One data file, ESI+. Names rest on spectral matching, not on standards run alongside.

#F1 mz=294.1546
61.0289 32
69.0339 60 C4H5O+
79.0545 229 C6H7+
85.0286 577 C4H5O2+
91.0391 32
97.0285 139 C5H5O2+
97.0649 999 C6H9O+
98.0682 76
99.0442 32
109.0285 60 C6H5O2+
127.0390 230 C6H7O3+
145.0496 299 C6H9O4+
163.0603 47 C6H11O5+
What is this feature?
Ion C12H24NO7+, likely [M+NH4]+ of C12H20O7; structure open. Class: Organooxygen compounds. Confidence 0.98. Retention 0.6 min.
Candidates for C12H20O7 [M+NH4]+, with the chance of each: O=C1CCC(OC2OC(CO)C(O)C(O)C2O)CC1 7%; OCC1OC(OC2CC=CCC2O)C(O)C(O)C1O (in silico) 6%; something else 87%

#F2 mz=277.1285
61.0289 42 C2H5O2+
67.0546 40
69.0339 119 C4H5O+
79.0544 372 C6H7+
81.0337 80 C5H5O+
85.0285 745 C4H5O2+
86.0317 39
87.0442 52 C4H7O2+
91.0388 45 C3H7O3+
96.0444 45
97.0285 174 C5H5O2+
97.0648 999 C6H9O+
98.0681 63
99.0442 96 C5H7O2+
109.0286 97 C6H5O2+
127.0390 269 C6H7O3+
128.0423 32
137.0600 64 C8H9O2+
145.0495 168 C6H9O4+
243.0865 33
Identity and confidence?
Composition C12H21O7+; not identified further. Class: Organooxygen compounds. Confidence 1.00. Retention 0.6 min.

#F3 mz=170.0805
67.0546 150 C5H7+
72.0448 147
79.0544 331 C6H7+ (C2H5NO3 lost)
81.0337 200 C5H5O+ (C3H7NO2 lost)
81.0701 237 C6H9+ (C2H3NO3 lost)
83.0493 274 C5H7O+ (C3H5NO2 lost)
89.0710 222
95.0491 220 C6H7O+ (C2H5NO2 lost)
95.0856 245 C7H11+ (CHNO3 lost)
97.0648 268 C6H9O+ (C2H3NO2 lost)
100.1121 153
105.0699 248
107.0492 638 C7H7O+ (CH5NO2 lost)
109.0284 291 C6H5O2+ (C2H7NO lost)
109.0648 255 C7H9O+ (CH3NO2 lost)
111.0441 560 C6H7O2+ (C2H5NO lost)
123.0804 556
125.0597 565 C7H9O2+ (CH3NO lost)
139.0391 274 C7H7O3+ (CH5N lost)
151.0755 243
153.0547 455 C8H9O3+ (NH3 lost)
170.0812 999 C8H12NO3+ precursor
Identity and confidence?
Composition C8H12NO3+; not identified further. Confidence 1.00. Retention 0.5 min.

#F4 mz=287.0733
69.0339 52 C4H5O+
79.0544 51 C6H7+
85.0285 107 C4H5O2+
99.0441 55 C5H7O2+
107.0491 121 C7H7O+
125.0599 153 C7H9O2+
127.0390 125 C6H7O3+
135.0438 101 C8H7O2+
137.0597 59 C8H9O2+
151.0388 54 C8H7O3+
153.0162 180 C5H6NaO4+
157.0474 214 C5H10NaO4+
165.0547 52 C9H9O3+
167.0703 136 C9H11O3+
177.0545 126
193.0491 98 C10H9O4+ (H7NaO4 lost)
205.0497 151
255.0475 725 C9H12NaO7+ (CH4O lost)
255.0853 97
256.0510 105
269.0631 122 C10H14NaO7+ (H2O lost)
287.0732 999 C10H16NaO8+ precursor
What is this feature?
Ion C10H16NaO8+, likely [M+Na]+ of C10H16O8; structure open. Confidence 0.95. Retention 0.6 min.

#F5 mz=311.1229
84.0446 311 C4H6NO+
85.0287 48
97.0286 39
119.0490 88 C8H7O+
123.0441 193 C7H7O2+
130.0499 183 C5H8NO3+
136.0758 896 C8H10NO+ tyrosine immonium
137.0794 70
147.0441 184 C9H7O2+
149.0214 66
165.0548 999 C9H9O3+
166.0584 100
182.0813 757 C9H12NO3+
183.0849 91
202.0863 133 C12H12NO2+
248.0917 99 C13H14NO4+ (CH5NO2 lost)
294.0972 113 C14H16NO6+ (NH3 lost)
311.1207 109 C14H19N2O6+ precursor
Annotation?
Level 2: Glutamyltyrosine | C14H18N2O6 | [M+H]+ | NC(CCC(O)=NC(Cc1ccc(O)cc1)C(=O)O)C(=O)O. Class: Carboxylic acids and derivatives. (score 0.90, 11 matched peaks). Retention 0.5 min.

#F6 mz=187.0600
56.9653 264
69.0339 153 C4H5O+
73.0288 116 C3H5O2+
81.0337 164 C5H5O+
84.0446 409
85.0286 186 C4H5O2+
97.0285 220 C5H5O2+ (C3H6O3 lost)
98.0601 85
99.0441 105 C5H7O2+ (C3H4O3 lost)
109.0285 81 C6H5O2+ (C2H6O3 lost)
110.0600 92
113.0597 244 C6H9O2+ (C2H2O3 lost)
126.0550 235
127.0390 999 C6H7O3+ (C2H4O2 lost)
128.0705 96
140.0706 110
141.0547 139 C7H9O3+ (CH2O2 lost)
142.0862 96
142.1228 194
169.0495 138 C8H9O4+ (H2O lost)
170.0813 311
187.0596 190 C8H11O5+ precursor
Annotation?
Composition C8H11O5+; not identified further. Confidence 0.96. Retention 0.4 min.
Candidates for C8H10O5 [M+H]+, with the chance of each: CC(=O)OC1COC(C=O)=CC1O 5%; CC(=O)OC1C2OCC(O2)C2OC21 5%; Kjellmanianone, COC(=O)C1(O)CC(OC)=CC1=O 3%; something else 87%

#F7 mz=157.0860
55.0184 86 C3H3O+
56.9653 39
69.0339 61 C4H5O+ (C4H8O2 lost)
83.0493 44 C5H7O+ (C3H6O2 lost)
87.0442 57 C4H7O2+ (C4H6O lost)
93.0700 64 C7H9+ (CH2O2 + H2O lost)
95.0492 40 C6H7O+ (C2H6O2 lost)
97.0078 60
97.0285 222 C5H5O2+ (C3H8O lost)
97.0649 999 C6H9O+ (C2H4O2 lost)
98.0683 70
106.9920 73
111.0442 60 C6H7O2+ (C2H6O lost)
111.0805 171 C7H11O+ (CH2O2 lost)
113.0234 98 C5H5O3+ (C3H8 lost)
121.0648 36
125.0026 164
125.0233 55
139.0390 289
139.0754 173 C8H11O2+ (H2O lost)
140.0705 43
157.0860 92 C8H13O3+ precursor
What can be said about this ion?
Composition C8H13O3+; not identified further. Confidence 1.00. Retention 0.5 min.

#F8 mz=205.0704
56.9653 85
69.0339 434 C4H5O+
73.0287 999 C3H5O2+
81.0338 116 C5H5O+
85.0286 237 C4H5O2+
87.0442 142 C4H7O2+
95.0604 96
97.0285 415 C5H5O2+
99.0442 99 C5H7O2+
109.0285 106 C6H5O2+ (C2H8O4 lost)
112.0758 79
115.0390 773 C5H7O3+ (C3H6O3 lost)
127.0390 182 C6H7O3+ (C2H6O3 lost)
130.0863 719
143.0340 840 C6H7O4+ (C2H6O2 lost)
159.0654 79 C7H11O4+ (CH2O2 lost)
160.0759 430
162.1027 101
170.1177 65
178.0863 201
187.0601 79 C8H11O5+ (H2O lost)
188.0707 693
What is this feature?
Composition C8H13O6+; not identified further. Confidence 0.99. Retention 0.4 min.

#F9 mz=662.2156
69.0340 90 C4H5O+
71.0130 328 C3H3O2+
71.0495 276 C4H7O+
83.0493 565 C5H7O+
85.0286 999 C4H5O2+
97.0285 360 C5H5O2+
97.0651 109 C6H9O+
111.0441 591 C6H7O2+
113.0234 85 C5H5O3+
115.0393 240 C5H7O3+
127.0391 188 C6H7O3+
129.0548 241 C6H9O3+
141.0180 85 C6H5O4+
143.0706 90 C7H11O3+
157.0498 477 C7H9O4+
171.0653 950 C8H11O4+
189.0761 96 C8H13O5+
241.0708 186 C11H13O6+
259.0816 330 C11H15O7+
287.0763 293 C12H15O8+
305.0854 433 C12H17O9+
447.3445 87
Identity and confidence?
Ion C24H40NO20+, likely [M+NH4]+ of C24H36O20; structure open. Class: Organooxygen compounds. Confidence 0.92. Retention 0.4 min.

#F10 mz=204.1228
60.0813 156 C3H10N+
69.0339 107 C4H5O+
73.0287 86 C3H5O2+
81.0337 58 C5H5O+
84.0445 51 C4H6NO+
85.0286 999 C4H5O2+
97.0285 106 C5H5O2+
99.0442 50 C5H7O2+
115.0390 54 C5H7O3+ (C4H11NO lost)
126.0550 136 C6H8NO2+ (C3H10O2 lost)
126.0914 57 C7H12NO+ (C2H6O3 lost)
127.0391 65 C6H7O3+ (C3H11NO lost)
138.0550 64 C7H8NO2+ (C2H10O2 lost)
140.0706 70 C7H10NO2+ (C2H8O2 lost)
143.0339 59
144.0656 60 C6H10NO3+ (C3H8O lost)
145.0496 185 C6H9O4+ (C3H9N lost)
158.0813 68 C7H12NO3+ (C2H6O lost)
172.0968 71 C8H14NO3+ (CH4O lost)
186.0763 122
186.1125 157 C9H16NO3+ (H2O lost)
204.1227 427 C9H18NO4+ precursor
Annotation?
Composition C9H18NO4+; not identified further. Confidence 1.00. Retention 0.3 min.

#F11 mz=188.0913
56.9653 319
57.0340 360 C3H5O+
69.0339 371 C4H5O+
79.0546 255 C6H7+
81.0337 378 C5H5O+
83.0493 335 C5H7O+
84.0446 380
85.0286 388 C4H5O2+
87.0442 999 C4H7O2+
97.0285 295 C5H5O2+ (C3H9NO2 lost)
97.0648 377 C6H9O+ (C2H5NO3 lost)
99.0441 255 C5H7O2+ (C3H7NO2 lost)
107.0492 235 C7H7O+ (CH7NO3 lost)
111.0442 392 C6H7O2+ (C2H7NO2 lost)
115.0391 885 C5H7O3+ (C3H7NO lost)
125.0598 437 C7H9O2+ (CH5NO2 lost)
127.0392 237 C6H7O3+ (C2H7NO lost)
128.0707 288
142.1227 571
167.0468 292
170.0812 309 C8H12NO3+ (H2O lost)
188.0916 450 C8H14NO4+ precursor
What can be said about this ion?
Composition C8H14NO4+; not identified further. Confidence 0.98. Retention 0.5 min.

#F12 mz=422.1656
85.0285 144 C4H5O2+
97.0288 72 C5H5O2+
123.0441 33
127.0388 37
140.0685 49
145.0501 30
151.0394 34
155.0702 176 C8H11O3+
165.0552 73 C9H9O3+
179.0704 999 C10H11O3+
180.0742 77
181.0495 40
183.0647 97 C9H11O4+
197.0807 301 C10H13O4+
207.0649 82 C11H11O4+
225.0761 572 C11H13O5+
226.0788 37
234.9895 78
243.0864 317 C11H15O6+
389.1040 48
What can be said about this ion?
Ion C17H28NO11+, likely [M+NH4]+ of C17H24O11; structure open. Confidence 0.97. Retention 0.5 min.

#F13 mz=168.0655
56.9653 46
69.0339 24 C4H5O+ (C4H5NO2 lost)
71.0495 28 C4H7O+ (C4H3NO2 lost)
73.0288 52 C3H5O2+ (C5H5NO lost)
81.0337 26 C5H5O+ (C3H5NO2 lost)
84.9598 89
85.0285 28 C4H5O2+ (C4H5NO lost)
96.0444 190 C5H6NO+ (C3H4O2 lost)
97.0285 23 C5H5O2+ (C3H5NO lost)
107.0493 22 C7H7O+ (CH3NO2 lost)
107.0603 34
109.0285 27 C6H5O2+ (C2H5NO lost)
109.0761 28
119.0178 60
121.0759 23
122.0601 29 C7H8NO+ (CH2O2 lost)
123.0442 22 C7H7O2+ (CH3NO lost)
128.0233 64
135.0553 30
144.9975 27
150.0551 110 C8H8NO2+ (H2O lost)
168.0656 999 C8H10NO3+ precursor
Which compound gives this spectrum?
Composition C8H10NO3+; not identified further. Confidence 0.99. Retention 0.3 min.

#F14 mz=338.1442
67.0546 108 C5H7+
79.0544 44 C6H7+
85.0285 57 C4H5O2+
95.0492 684 C6H7O+
96.0525 47
105.0335 63 C7H5O+
123.0441 549 C7H7O2+
124.0474 43
141.0546 999 C7H9O3+
142.0580 85
159.0653 199 C7H11O4+
What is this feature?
Ion C13H24NO9+, likely [M+NH4]+ of C13H20O9; structure open. Confidence 0.99. Retention 0.5 min.

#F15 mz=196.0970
55.0184 96 C3H3O+
69.0339 95 C4H5O+
81.0337 101 C5H5O+
85.0287 90 C4H5O2+
87.0442 156 C4H7O2+
95.0493 97 C6H7O+
96.0444 118 C5H6NO+
109.0285 95 C6H5O2+ (C4H9NO lost)
110.0601 278 C6H8NO+ (C4H6O2 lost)
115.0391 88 C5H7O3+ (C5H7N lost)
119.0492 245 C8H7O+ (C2H7NO2 lost)
123.0441 100 C7H7O2+ (C3H7NO lost)
133.0495 101
137.0238 111 C7H5O3+ (C3H9N lost)
137.0598 999 C8H9O2+ (C2H5NO lost)
140.0232 155
147.0441 395 C9H7O2+ (CH7NO lost)
151.0394 164 C8H7O3+ (C2H7N lost)
164.0704 101 C9H10NO2+ (CH4O lost)
178.0865 199 C10H12NO2+ (H2O lost)
179.0342 147
196.0969 902 C10H14NO3+ precursor
What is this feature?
Composition C10H14NO3+; not identified further. Confidence 0.99. Retention 0.4 min.

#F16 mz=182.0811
56.9653 53
69.0339 50 C4H5O+
85.0285 53 C4H5O2+ (C5H7NO lost)
87.0442 276 C4H7O2+ (C5H5NO lost)
95.0492 71 C6H7O+ (C3H5NO2 lost)
96.0444 308 C5H6NO+ (C4H6O2 lost)
110.0601 49 C6H8NO+ (C3H4O2 lost)
113.9637 183
119.0491 78 C8H7O+ (CH5NO2 lost)
123.0441 171 C7H7O2+ (C2H5NO lost)
131.9743 73
136.0757 462 C8H10NO+ (CH2O2 lost)
137.0600 52 C8H9O2+ (CH3NO lost)
137.0791 40
147.0441 65 C9H7O2+ (H2O + NH3 lost)
158.9968 54
159.0132 94
159.9693 47
164.0707 461 C9H10NO2+ (H2O lost)
165.0547 163 C9H9O3+ (NH3 lost)
165.0741 52
182.0812 999 C9H12NO3+ precursor
Annotation?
Composition C9H12NO3+; not identified further. Confidence 1.00. Retention 0.4 min.

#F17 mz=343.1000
85.0285 40 C4H5O2+
97.0286 26 C5H5O2+
127.0386 20
163.0368 251 C7H8NaO3+
164.0399 28
181.0473 90 C7H10NaO4+
184.9902 27
185.0422 150 C6H10NaO5+
201.0373 22
203.0525 72 C6H12NaO6+
281.0992 577 C12H18NaO6+ (CH2O3 lost)
282.1021 83
297.0941 409 C12H18NaO7+ (CH2O2 lost)
298.0972 57
325.0892 294 C13H18NaO8+ (H2O lost)
326.0913 35
343.1002 999 C13H20NaO9+ precursor
Annotation?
Ion C13H20NaO9+, likely [M+Na]+ of C13H20O9; structure open. Confidence 0.98. Retention 0.5 min.

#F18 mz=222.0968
69.0338 98 C4H5O+
73.0287 327 C3H5O2+
86.0602 39
87.0442 33
97.0285 117 C5H5O2+
113.0597 39
115.0390 285 C5H7O3+
143.0340 999 C6H7O4+ (C2H9NO2 lost)
144.0374 77
159.0654 143 C7H11O4+ (CH5NO2 lost)
161.0446 32
187.0602 181 C8H11O5+ (H2O + NH3 lost)
204.0657 42
205.0708 277 C8H13O6+ (NH3 lost)
What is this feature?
Ion C8H16NO6+, likely [M+NH4]+ of C8H12O6; structure open. Confidence 1.00. Retention 0.4 min.

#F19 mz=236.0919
69.0339 46 C4H5O+
85.0286 71 C4H5O2+
87.0442 266 C4H7O2+
97.0286 51 C5H5O2+
99.0440 39 C5H7O2+
100.0757 47 C5H10NO+
122.0600 60 C7H8NO+
123.0441 40 C7H7O2+
127.0390 42 C6H7O3+
137.0596 64 C8H9O2+ (C4H5NO2 lost)
141.0546 85 C7H9O3+ (C5H5NO lost)
145.0493 33 C6H9O4+ (C6H5N lost)
150.0551 340 C8H8NO2+ (C4H6O2 lost)
155.0705 67 C8H11O3+ (C4H3NO lost)
165.0548 39 C9H9O3+ (C3H5NO lost)
183.0290 54
183.0654 59 C9H11O4+ (C3H3N lost)
194.0809 63 C10H12NO3+ (C2H2O lost)
201.0759 89
205.0972 61
218.0813 97 C12H12NO3+ (H2O lost)
236.0918 999 C12H14NO4+ precursor
Identity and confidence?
Tentative composition C12H14NO4+. Confidence 0.76. Retention 0.4 min.

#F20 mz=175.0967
55.0184 90 C3H3O+
67.0546 61 C5H7+
69.0339 152 C4H5O+
71.0495 57 C4H7O+
73.0287 58 C3H5O2+
85.0286 333 C4H5O2+ (C4H10O2 lost)
87.0442 63 C4H7O2+ (C4H8O2 lost)
93.0700 313 C7H9+ (CH6O4 lost)
95.0492 113 C6H7O+ (C2H8O3 lost)
97.0285 123 C5H5O2+ (C3H10O2 lost)
97.0648 999 C6H9O+ (C2H6O3 lost)
98.0682 75
111.0441 59 C6H7O2+ (C2H8O2 lost)
111.0805 277 C7H11O+ (CH2O2 + H2O lost)
115.0390 113 C5H7O3+ (C3H8O lost)
121.0648 106 C8H9O+ (3 H2O lost)
128.1070 150
129.0546 63 C6H9O3+ (C2H6O lost)
139.0754 539 C8H11O2+ (2 H2O lost)
141.0546 56 C7H9O3+ (CH6O lost)
144.0655 59
157.0861 156 C8H13O3+ (H2O lost)
Best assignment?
Ion C8H15O4+, likely [M+H]+ of C8H14O4; structure open. Confidence 0.79. Retention 0.4 min.

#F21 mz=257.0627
72.0447 99
79.0545 137 C6H7+
81.0338 94 C5H5O+
85.0286 107 C4H5O2+
97.0286 120 C5H5O2+
111.0442 121 C6H7O2+
123.0439 93 C7H7O2+
125.0231 102 C6H5O3+
137.0601 121 C8H9O2+
139.0390 117 C7H7O3+
140.0692 100
151.0390 101 C8H7O3+
153.0545 100 C8H9O3+
165.0546 129 C9H9O3+ (H5NaO4 lost)
167.0703 99
193.0496 106
197.0448 210 C9H9O5+ (H5NaO2 lost)
224.0917 118
226.1075 205
239.0544 156
239.0901 101
257.0632 999 C9H14NaO7+ precursor
Annotation?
Composition C9H14NaO7+; not identified further. Another ion of the same compound would help confirm this. Confidence 0.94. Retention 0.5 min.

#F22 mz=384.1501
61.0289 47 C2H5O2+
69.0339 205 C4H5O+
71.0495 42 C4H7O+
73.0287 40
81.0337 181 C5H5O+
85.0286 501 C4H5O2+
89.0236 117 C3H5O3+
97.0285 353 C5H5O2+
99.0441 110 C5H7O2+
109.0285 634 C6H5O2+
110.0318 39
115.0390 44 C5H7O3+
127.0391 719 C6H7O3+
128.0423 66
135.0289 42 C4H7O5+
145.0496 447 C6H9O4+
169.0494 66 C8H9O4+
187.0602 999 C8H11O5+
188.0635 84
205.0709 773 C8H13O6+
206.0745 68
331.1024 38
What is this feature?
Ion C14H26NO11+, likely [M+NH4]+ of C14H22O11; structure open. Confidence 0.95. Retention 0.4 min.

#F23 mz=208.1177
69.0338 79 C4H5O+
70.0655 63 C4H8N+
73.0287 52 C3H5O2+
82.0289 113 C4H4NO+
84.0446 62 C4H6NO+
85.0286 78 C4H5O2+
97.0285 59 C5H5O2+
98.0601 955 C5H8NO+
99.0441 81 C5H7O2+
99.0633 53
102.0914 211 C5H12NO+
116.0707 150 C5H10NO2+ (C3H8O3 lost)
126.0550 753 C6H8NO2+ (C2H10O3 lost)
127.0585 54
130.0863 448 C6H12NO2+ (C2H6O3 lost)
140.0705 56 C7H10NO2+ (CH8O3 lost)
144.0656 540 C6H10NO3+ (C2H8O2 lost)
158.0813 999 C7H12NO3+ (CH6O2 lost)
159.0848 88
176.0918 104 C7H14NO4+ (CH4O lost)
190.1075 149 C8H16NO4+ (H2O lost)
208.1180 56 C8H18NO5+ precursor
Which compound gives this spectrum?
Composition C8H18NO5+; not identified further. Class: Organooxygen compounds. Confidence 1.00. Retention 0.3 min.

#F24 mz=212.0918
69.0338 29 C4H5O+
70.0655 39 C4H8N+
81.0338 26 C5H5O+
85.0286 64 C4H5O2+
87.0442 235 C4H7O2+
95.0493 30 C6H7O+
96.0444 50 C5H6NO+
97.0285 37 C5H5O2+
108.0445 108 C6H6NO+
110.0602 29 C6H8NO+
123.0440 38 C7H7O2+ (C3H7NO2 lost)
126.0550 83 C6H8NO2+ (C4H6O2 lost)
138.0550 146 C7H8NO2+ (C3H6O2 lost)
152.0707 109 C8H10NO2+ (C2H4O2 lost)
153.0552 33 C8H9O3+ (C2H5NO lost)
168.0652 32 C8H10NO3+ (C2H4O lost)
177.0541 27 C10H9O3+ (H2O + NH3 lost)
180.0656 601 C9H10NO3+ (CH4O lost)
181.0709 55
194.0813 289 C10H12NO3+ (H2O lost)
195.0867 33
212.0919 999 C10H14NO4+ precursor
What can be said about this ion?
Composition C10H14NO4+; not identified further. Confidence 0.99. Retention 0.4 min.

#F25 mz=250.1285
69.0339 628 C4H5O+
71.0494 509 C4H7O+
85.0285 999 C4H5O2+
86.0601 624 C4H8NO+
87.0442 693 C4H7O2+
90.9476 403
96.0443 671 C5H6NO+
97.0286 529 C5H5O2+
99.0442 497 C5H7O2+
127.0393 591 C6H7O3+
140.0703 429 C7H10NO2+
156.0653 423 C7H10NO3+ (C3H10O3 lost)
197.0450 421
197.0812 419 C10H13O4+ (2 H2O + NH3 lost)
200.0918 686 C9H14NO4+ (CH6O2 lost)
205.0020 562
208.0966 400
215.0549 558
218.1036 431 C9H16NO5+ (CH4O lost)
232.0607 557
232.1177 539 C10H18NO5+ (H2O lost)
250.1286 527 C10H20NO6+ precursor
Which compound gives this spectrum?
Tentative composition C10H20NO6+. Confidence 0.83. Retention 0.4 min.

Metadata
Species: Mus musculus
Acquired on: Q Exactive
Study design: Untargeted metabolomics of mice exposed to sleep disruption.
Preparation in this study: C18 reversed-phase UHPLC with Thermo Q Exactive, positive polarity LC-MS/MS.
Treatment: sleep disruption (group not specified)
Strain: C57BL/6N
Method: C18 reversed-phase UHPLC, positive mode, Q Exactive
Data set: ONR MouseStudy
Repository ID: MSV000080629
